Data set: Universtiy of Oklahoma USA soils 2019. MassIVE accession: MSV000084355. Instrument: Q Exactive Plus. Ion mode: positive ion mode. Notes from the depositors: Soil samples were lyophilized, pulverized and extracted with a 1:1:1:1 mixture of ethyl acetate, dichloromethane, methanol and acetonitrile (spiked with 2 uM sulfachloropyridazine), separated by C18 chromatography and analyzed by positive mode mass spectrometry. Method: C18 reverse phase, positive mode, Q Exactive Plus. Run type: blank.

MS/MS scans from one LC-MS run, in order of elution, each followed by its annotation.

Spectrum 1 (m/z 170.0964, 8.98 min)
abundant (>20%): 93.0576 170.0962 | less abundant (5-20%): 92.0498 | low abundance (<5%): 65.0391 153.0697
Composition C12H12N+; not identified further. Class: Benzene and substituted derivatives.
Fragment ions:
65.0391 = C5H5+
92.0498 = C6H6N+ (C6H6 lost)
93.0576 = C6H7N+•
153.0697 = C12H9+ (NH3 lost)
170.0962 = C12H12N+ precursor

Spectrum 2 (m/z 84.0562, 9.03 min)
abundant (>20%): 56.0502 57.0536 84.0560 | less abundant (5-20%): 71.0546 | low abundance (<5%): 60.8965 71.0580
Unknown.

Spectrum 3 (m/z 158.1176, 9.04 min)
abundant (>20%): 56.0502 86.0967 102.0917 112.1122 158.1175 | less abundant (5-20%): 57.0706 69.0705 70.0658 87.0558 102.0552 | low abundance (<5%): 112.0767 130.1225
Ion C8H16NO2+, likely [M+H]+ of C8H15NO2; structure open.
Fragment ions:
56.0502 = C3H6N+
57.0706 = C4H9+
69.0705 = C5H9+ (C3H7NO2 lost)
70.0658 = C4H8N+ (C4H8O2 lost)
86.0967 = C5H12N+ (C3H4O2 lost)
102.0552 = C4H8NO2+ (C4H8 lost)
102.0917 = C5H12NO+ (C3H4O lost)
112.0767 = C6H10NO+ (C2H6O lost)
112.1122 = C7H14N+ (CH2O2 lost)
130.1225 = C7H16NO+ (CO lost)
158.1175 = C8H16NO2+ precursor
Ranked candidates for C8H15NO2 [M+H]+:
2-(ethenylamino)-4-methylpentanoic acid, C=CNC(CC(C)C)C(=O)O: 0.13
2-methyl-4-(2-methylpropyl)-1,3-oxazolidin-5-one, CC(C)CC1NC(C)OC1=O: 0.04
none of these: 0.83

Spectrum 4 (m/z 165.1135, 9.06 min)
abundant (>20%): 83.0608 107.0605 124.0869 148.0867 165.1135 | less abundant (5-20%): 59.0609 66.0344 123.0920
Composition C8H13N4+; not identified further.
Fragment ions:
59.0609 = C2H7N2+
66.0344 = C4H4N+ (C4H9N3 lost)
83.0608 = C4H7N2+ (C4H6N2 lost)
107.0605 = C6H7N2+ (C2H6N2 lost)
123.0920 = C7H11N2+ (CH2N2 lost)
124.0869 = C6H10N3+ (C2H3N lost)
148.0867 = C8H10N3+ (NH3 lost)
165.1135 = C8H13N4+ precursor

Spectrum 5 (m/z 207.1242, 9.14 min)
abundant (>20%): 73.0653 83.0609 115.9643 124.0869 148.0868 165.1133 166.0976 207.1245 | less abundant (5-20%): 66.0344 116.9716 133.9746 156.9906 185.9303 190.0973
Composition C10H15N4O+; not identified further.
Fragment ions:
66.0344 = C4H4N+
73.0653 = C4H9O+
83.0609 = C4H7N2+
124.0869 = C6H10N3+ (C4H5NO lost)
148.0868 = C8H10N3+ (C2H5NO lost)
165.1133 = C8H13N4+ (C2H2O lost)
166.0976 = C8H12N3O+ (C2H3N lost)
190.0973 = C10H12N3O+ (NH3 lost)
207.1245 = C10H15N4O+ precursor

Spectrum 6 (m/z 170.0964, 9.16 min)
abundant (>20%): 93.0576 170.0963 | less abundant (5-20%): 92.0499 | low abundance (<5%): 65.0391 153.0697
Composition C12H12N+; not identified further. Class: Benzene and substituted derivatives.
Fragment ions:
65.0391 = C5H5+
92.0499 = C6H6N+ (C6H6 lost)
93.0576 = C6H7N+•
153.0697 = C12H9+ (NH3 lost)
170.0963 = C12H12N+ precursor

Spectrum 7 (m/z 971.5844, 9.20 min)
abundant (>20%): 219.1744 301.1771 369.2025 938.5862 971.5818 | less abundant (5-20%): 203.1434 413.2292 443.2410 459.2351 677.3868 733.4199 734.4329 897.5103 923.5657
Unassigned.

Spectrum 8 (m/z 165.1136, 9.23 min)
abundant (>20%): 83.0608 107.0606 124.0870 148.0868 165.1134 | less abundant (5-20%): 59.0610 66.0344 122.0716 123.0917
Composition C8H13N4+; not identified further.
Fragment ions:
59.0610 = C2H7N2+
66.0344 = C4H4N+ (C4H9N3 lost)
83.0608 = C4H7N2+ (C4H6N2 lost)
107.0606 = C6H7N2+ (C2H6N2 lost)
122.0716 = C6H8N3+ (C2H5N lost)
123.0917 = C7H11N2+ (CH2N2 lost)
124.0870 = C6H10N3+ (C2H3N lost)
148.0868 = C8H10N3+ (NH3 lost)
165.1134 = C8H13N4+ precursor

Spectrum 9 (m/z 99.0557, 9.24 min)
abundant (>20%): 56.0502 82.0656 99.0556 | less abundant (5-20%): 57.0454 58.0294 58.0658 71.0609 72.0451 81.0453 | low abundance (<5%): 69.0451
Composition C4H7N2O+; not identified further.
Fragment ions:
56.0502 = C3H6N+ (HNCO lost)
57.0454 = C2H5N2+ (C2H2O lost)
58.0294 = C2H4NO+ (C2H3N lost)
69.0451 = C3H5N2+ (CH2O lost)
71.0609 = C3H7N2+ (CO lost)
72.0451 = C3H6NO+ (HCN lost)
81.0453 = C4H5N2+ (H2O lost)
99.0556 = C4H7N2O+ precursor

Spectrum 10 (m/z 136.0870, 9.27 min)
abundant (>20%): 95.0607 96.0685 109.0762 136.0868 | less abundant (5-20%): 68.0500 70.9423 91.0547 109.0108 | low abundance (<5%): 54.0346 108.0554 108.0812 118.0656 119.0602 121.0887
Composition C7H10N3+; not identified further.
Fragment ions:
54.0346 = C3H4N+ (C4H6N2 lost)
68.0500 = C4H6N+ (C3H4N2 lost)
95.0607 = C5H7N2+ (C2H3N lost)
108.0554 = C5H6N3+ (C2H4 lost)
109.0762 = C6H9N2+ (HCN lost)
119.0602 = C7H7N2+ (NH3 lost)
136.0868 = C7H10N3+ precursor

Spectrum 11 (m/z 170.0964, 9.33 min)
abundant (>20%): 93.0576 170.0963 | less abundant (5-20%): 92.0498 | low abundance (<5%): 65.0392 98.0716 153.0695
Composition C12H12N+; not identified further. Class: Benzene and substituted derivatives.
Fragment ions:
65.0392 = C5H5+
92.0498 = C6H6N+ (C6H6 lost)
93.0576 = C6H7N+•
153.0695 = C12H9+ (NH3 lost)
170.0963 = C12H12N+ precursor

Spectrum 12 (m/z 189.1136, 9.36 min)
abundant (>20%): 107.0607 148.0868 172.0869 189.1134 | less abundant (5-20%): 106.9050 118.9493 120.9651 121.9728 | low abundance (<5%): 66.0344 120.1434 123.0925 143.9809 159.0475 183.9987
Composition C10H13N4+; not identified further.
Fragment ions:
66.0344 = C4H4N+
107.0607 = C6H7N2+ (C4H6N2 lost)
123.0925 = C7H11N2+ (C3H2N2 lost)
148.0868 = C8H10N3+ (C2H3N lost)
172.0869 = C10H10N3+ (NH3 lost)
189.1134 = C10H13N4+ precursor

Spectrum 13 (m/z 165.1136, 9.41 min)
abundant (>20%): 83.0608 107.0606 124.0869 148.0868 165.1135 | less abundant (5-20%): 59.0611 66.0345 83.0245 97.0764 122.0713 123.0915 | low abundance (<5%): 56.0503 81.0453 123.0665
Composition C8H13N4+; not identified further.
Fragment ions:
56.0503 = C3H6N+
59.0611 = C2H7N2+
66.0345 = C4H4N+ (C4H9N3 lost)
81.0453 = C4H5N2+ (C4H8N2 lost)
83.0608 = C4H7N2+ (C4H6N2 lost)
97.0764 = C5H9N2+ (C3H4N2 lost)
107.0606 = C6H7N2+ (C2H6N2 lost)
122.0713 = C6H8N3+ (C2H5N lost)
123.0665 = C5H7N4+ (C3H6 lost)
123.0915 = C7H11N2+ (CH2N2 lost)
124.0869 = C6H10N3+ (C2H3N lost)
148.0868 = C8H10N3+ (NH3 lost)
165.1135 = C8H13N4+ precursor

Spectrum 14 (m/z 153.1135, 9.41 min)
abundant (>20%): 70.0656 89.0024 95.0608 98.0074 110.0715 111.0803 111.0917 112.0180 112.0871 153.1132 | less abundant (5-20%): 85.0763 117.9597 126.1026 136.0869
Composition C7H13N4+; not identified further.
Fragment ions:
70.0656 = C4H8N+ (C3H5N3 lost)
85.0763 = C4H9N2+ (C3H4N2 lost)
95.0608 = C5H7N2+ (C2H6N2 lost)
110.0715 = C5H8N3+ (C2H5N lost)
111.0917 = C6H11N2+ (CH2N2 lost)
112.0871 = C5H10N3+ (C2H3N lost)
126.1026 = C6H12N3+ (HCN lost)
136.0869 = C7H10N3+ (NH3 lost)
153.1132 = C7H13N4+ precursor

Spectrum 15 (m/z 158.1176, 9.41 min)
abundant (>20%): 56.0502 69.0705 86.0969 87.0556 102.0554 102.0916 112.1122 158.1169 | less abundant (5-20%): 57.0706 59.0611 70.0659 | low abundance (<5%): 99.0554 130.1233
Ion C8H16NO2+, likely [M+H]+ of C8H15NO2; structure open.
Fragment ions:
56.0502 = C3H6N+
57.0706 = C4H9+
69.0705 = C5H9+ (C3H7NO2 lost)
70.0659 = C4H8N+ (C4H8O2 lost)
86.0969 = C5H12N+ (C3H4O2 lost)
102.0554 = C4H8NO2+ (C4H8 lost)
102.0916 = C5H12NO+ (C3H4O lost)
112.1122 = C7H14N+ (CH2O2 lost)
130.1233 = C7H16NO+ (CO lost)
158.1169 = C8H16NO2+ precursor
Ranked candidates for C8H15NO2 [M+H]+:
2-(ethenylamino)-4-methylpentanoic acid, C=CNC(CC(C)C)C(=O)O: 0.13
2-methyl-4-(2-methylpropyl)-1,3-oxazolidin-5-one, CC(C)CC1NC(C)OC1=O: 0.04
none of these: 0.83

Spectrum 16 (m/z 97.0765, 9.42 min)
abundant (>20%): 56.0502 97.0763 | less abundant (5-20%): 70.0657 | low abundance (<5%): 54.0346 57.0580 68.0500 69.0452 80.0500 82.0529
Composition C5H9N2+; not identified further.
Fragment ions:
54.0346 = C3H4N+ (C2H5N lost)
56.0502 = C3H6N+ (C2H3N lost)
68.0500 = C4H6N+ (CH3N lost)
69.0452 = C3H5N2+ (C2H4 lost)
70.0657 = C4H8N+ (HCN lost)
80.0500 = C5H6N+ (NH3 lost)
97.0763 = C5H9N2+ precursor

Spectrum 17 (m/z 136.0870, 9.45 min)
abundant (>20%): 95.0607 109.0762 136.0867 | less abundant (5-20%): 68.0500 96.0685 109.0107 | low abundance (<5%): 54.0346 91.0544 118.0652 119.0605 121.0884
Composition C7H10N3+; not identified further.
Fragment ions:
54.0346 = C3H4N+ (C4H6N2 lost)
68.0500 = C4H6N+ (C3H4N2 lost)
95.0607 = C5H7N2+ (C2H3N lost)
109.0762 = C6H9N2+ (HCN lost)
119.0605 = C7H7N2+ (NH3 lost)
136.0867 = C7H10N3+ precursor

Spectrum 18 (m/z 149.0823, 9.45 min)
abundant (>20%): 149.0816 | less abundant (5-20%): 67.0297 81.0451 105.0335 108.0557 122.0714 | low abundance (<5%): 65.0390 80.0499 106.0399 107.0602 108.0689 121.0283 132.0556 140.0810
Composition C7H9N4+; not identified further.
Fragment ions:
65.0390 = C5H5+ (C2H4N4 lost)
67.0297 = C3H3N2+ (C4H6N2 lost)
80.0499 = C5H6N+ (C2H3N3 lost)
81.0451 = C4H5N2+ (C3H4N2 lost)
106.0399 = C5H4N3+ (C2H5N lost)
107.0602 = C6H7N2+ (CH2N2 lost)
108.0557 = C5H6N3+ (C2H3N lost)
108.0689 = C6H8N2+•
122.0714 = C6H8N3+ (HCN lost)
132.0556 = C7H6N3+ (NH3 lost)
149.0816 = C7H9N4+ precursor

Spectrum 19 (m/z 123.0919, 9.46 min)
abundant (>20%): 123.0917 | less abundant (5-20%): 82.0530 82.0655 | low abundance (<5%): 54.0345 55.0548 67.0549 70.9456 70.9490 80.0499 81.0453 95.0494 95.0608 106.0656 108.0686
Composition C7H11N2+; not identified further.
Fragment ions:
54.0345 = C3H4N+ (C4H7N lost)
55.0548 = C4H7+ (C3H4N2 lost)
67.0549 = C5H7+ (C2H4N2 lost)
80.0499 = C5H6N+ (C2H5N lost)
81.0453 = C4H5N2+ (C3H6 lost)
82.0655 = C5H8N+ (C2H3N lost)
95.0608 = C5H7N2+ (C2H4 lost)
106.0656 = C7H8N+ (NH3 lost)
123.0917 = C7H11N2+ precursor

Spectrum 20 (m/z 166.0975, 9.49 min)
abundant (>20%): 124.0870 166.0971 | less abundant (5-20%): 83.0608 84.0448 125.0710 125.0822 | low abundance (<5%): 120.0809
Composition C8H12N3O+; not identified further.
Fragment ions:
83.0608 = C4H7N2+ (C4H5NO lost)
84.0448 = C4H6NO+ (C4H6N2 lost)
124.0870 = C6H10N3+ (C2H2O lost)
125.0710 = C6H9N2O+ (C2H3N lost)
166.0971 = C8H12N3O+ precursor

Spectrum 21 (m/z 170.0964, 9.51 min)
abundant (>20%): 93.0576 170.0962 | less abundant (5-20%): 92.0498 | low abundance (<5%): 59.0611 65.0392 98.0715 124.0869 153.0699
Composition C12H12N+; not identified further. Class: Benzene and substituted derivatives.
Fragment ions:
65.0392 = C5H5+
92.0498 = C6H6N+ (C6H6 lost)
93.0576 = C6H7N+•
153.0699 = C12H9+ (NH3 lost)
170.0962 = C12H12N+ precursor

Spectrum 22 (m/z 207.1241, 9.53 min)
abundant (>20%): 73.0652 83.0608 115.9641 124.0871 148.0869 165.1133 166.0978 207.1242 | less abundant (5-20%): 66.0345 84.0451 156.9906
Composition C10H15N4O+; not identified further.
Fragment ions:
66.0345 = C4H4N+
73.0652 = C4H9O+
83.0608 = C4H7N2+
84.0451 = C4H6NO+
124.0871 = C6H10N3+ (C4H5NO lost)
148.0869 = C8H10N3+ (C2H5NO lost)
165.1133 = C8H13N4+ (C2H2O lost)
166.0978 = C8H12N3O+ (C2H3N lost)
207.1242 = C10H15N4O+ precursor

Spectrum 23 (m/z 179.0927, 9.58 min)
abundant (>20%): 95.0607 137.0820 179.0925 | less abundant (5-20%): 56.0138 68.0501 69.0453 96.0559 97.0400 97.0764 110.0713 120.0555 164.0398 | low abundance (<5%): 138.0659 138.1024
Composition C8H11N4O+; not identified further.
Fragment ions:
56.0138 = C2H2NO+
68.0501 = C4H6N+
69.0453 = C3H5N2+
95.0607 = C5H7N2+ (C3H4N2O lost)
96.0559 = C4H6N3+ (C4H5NO lost)
97.0400 = C4H5N2O+ (C4H6N2 lost)
97.0764 = C5H9N2+ (C3H2N2O lost)
110.0713 = C5H8N3+ (C3H3NO lost)
120.0555 = C6H6N3+ (C2H5NO lost)
137.0820 = C6H9N4+ (C2H2O lost)
138.0659 = C6H8N3O+ (C2H3N lost)
179.0925 = C8H11N4O+ precursor

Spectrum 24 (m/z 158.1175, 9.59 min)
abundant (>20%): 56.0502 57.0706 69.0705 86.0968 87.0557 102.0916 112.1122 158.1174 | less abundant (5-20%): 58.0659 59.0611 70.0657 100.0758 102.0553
Ion C8H16NO2+, likely [M+H]+ of C8H15NO2; structure open.
Fragment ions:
56.0502 = C3H6N+
57.0706 = C4H9+
58.0659 = C3H8N+
69.0705 = C5H9+ (C3H7NO2 lost)
70.0657 = C4H8N+ (C4H8O2 lost)
86.0968 = C5H12N+ (C3H4O2 lost)
100.0758 = C5H10NO+ (C3H6O lost)
102.0553 = C4H8NO2+ (C4H8 lost)
102.0916 = C5H12NO+ (C3H4O lost)
112.1122 = C7H14N+ (CH2O2 lost)
158.1174 = C8H16NO2+ precursor

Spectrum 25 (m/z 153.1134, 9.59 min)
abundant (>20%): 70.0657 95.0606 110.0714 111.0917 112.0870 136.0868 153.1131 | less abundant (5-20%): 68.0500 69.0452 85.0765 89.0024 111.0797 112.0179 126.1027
Composition C7H13N4+; not identified further.
Fragment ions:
68.0500 = C4H6N+ (C3H7N3 lost)
69.0452 = C3H5N2+ (C4H8N2 lost)
70.0657 = C4H8N+ (C3H5N3 lost)
85.0765 = C4H9N2+ (C3H4N2 lost)
95.0606 = C5H7N2+ (C2H6N2 lost)
110.0714 = C5H8N3+ (C2H5N lost)
111.0917 = C6H11N2+ (CH2N2 lost)
112.0870 = C5H10N3+ (C2H3N lost)
126.1027 = C6H12N3+ (HCN lost)
136.0868 = C7H10N3+ (NH3 lost)
153.1131 = C7H13N4+ precursor

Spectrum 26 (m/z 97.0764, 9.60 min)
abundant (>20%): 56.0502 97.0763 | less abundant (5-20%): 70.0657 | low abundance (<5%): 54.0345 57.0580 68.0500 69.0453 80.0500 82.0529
Composition C5H9N2+; not identified further.
Fragment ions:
54.0345 = C3H4N+ (C2H5N lost)
56.0502 = C3H6N+ (C2H3N lost)
68.0500 = C4H6N+ (CH3N lost)
69.0453 = C3H5N2+ (C2H4 lost)
70.0657 = C4H8N+ (HCN lost)
80.0500 = C5H6N+ (NH3 lost)
97.0763 = C5H9N2+ precursor

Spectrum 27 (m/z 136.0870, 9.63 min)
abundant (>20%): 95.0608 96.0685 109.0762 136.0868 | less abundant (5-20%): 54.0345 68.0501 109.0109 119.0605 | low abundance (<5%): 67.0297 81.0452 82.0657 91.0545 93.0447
Composition C7H10N3+; not identified further.
Fragment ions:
54.0345 = C3H4N+ (C4H6N2 lost)
67.0297 = C3H3N2+ (C4H7N lost)
68.0501 = C4H6N+ (C3H4N2 lost)
81.0452 = C4H5N2+ (C3H5N lost)
82.0657 = C5H8N+ (C2H2N2 lost)
93.0447 = C5H5N2+ (C2H5N lost)
95.0608 = C5H7N2+ (C2H3N lost)
109.0762 = C6H9N2+ (HCN lost)
119.0605 = C7H7N2+ (NH3 lost)
136.0868 = C7H10N3+ precursor

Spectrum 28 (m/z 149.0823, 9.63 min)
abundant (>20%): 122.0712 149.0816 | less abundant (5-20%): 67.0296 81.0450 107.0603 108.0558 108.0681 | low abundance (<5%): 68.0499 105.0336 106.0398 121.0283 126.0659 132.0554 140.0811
Composition C7H9N4+; not identified further.
Fragment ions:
67.0296 = C3H3N2+ (C4H6N2 lost)
68.0499 = C4H6N+ (C3H3N3 lost)
81.0450 = C4H5N2+ (C3H4N2 lost)
106.0398 = C5H4N3+ (C2H5N lost)
107.0603 = C6H7N2+ (CH2N2 lost)
108.0558 = C5H6N3+ (C2H3N lost)
108.0681 = C6H8N2+•
122.0712 = C6H8N3+ (HCN lost)
132.0554 = C7H6N3+ (NH3 lost)
149.0816 = C7H9N4+ precursor

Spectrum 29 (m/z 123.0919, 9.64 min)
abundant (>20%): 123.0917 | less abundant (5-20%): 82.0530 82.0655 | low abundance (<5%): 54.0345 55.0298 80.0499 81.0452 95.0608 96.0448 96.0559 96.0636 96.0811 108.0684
Composition C7H11N2+; not identified further.
Fragment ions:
54.0345 = C3H4N+ (C4H7N lost)
55.0298 = C2H3N2+ (C5H8 lost)
80.0499 = C5H6N+ (C2H5N lost)
81.0452 = C4H5N2+ (C3H6 lost)
82.0655 = C5H8N+ (C2H3N lost)
95.0608 = C5H7N2+ (C2H4 lost)
96.0811 = C6H10N+ (HCN lost)
123.0917 = C7H11N2+ precursor

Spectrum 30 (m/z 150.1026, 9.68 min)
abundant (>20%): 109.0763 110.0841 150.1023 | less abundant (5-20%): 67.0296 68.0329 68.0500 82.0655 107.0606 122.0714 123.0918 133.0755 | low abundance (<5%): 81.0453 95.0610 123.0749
Composition C8H12N3+; not identified further.
Fragment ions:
67.0296 = C3H3N2+ (C5H9N lost)
68.0500 = C4H6N+ (C4H6N2 lost)
81.0453 = C4H5N2+ (C4H7N lost)
82.0655 = C5H8N+ (C3H4N2 lost)
95.0610 = C5H7N2+ (C3H5N lost)
107.0606 = C6H7N2+ (C2H5N lost)
109.0763 = C6H9N2+ (C2H3N lost)
122.0714 = C6H8N3+ (C2H4 lost)
123.0918 = C7H11N2+ (HCN lost)
133.0755 = C8H9N2+ (NH3 lost)
150.1023 = C8H12N3+ precursor
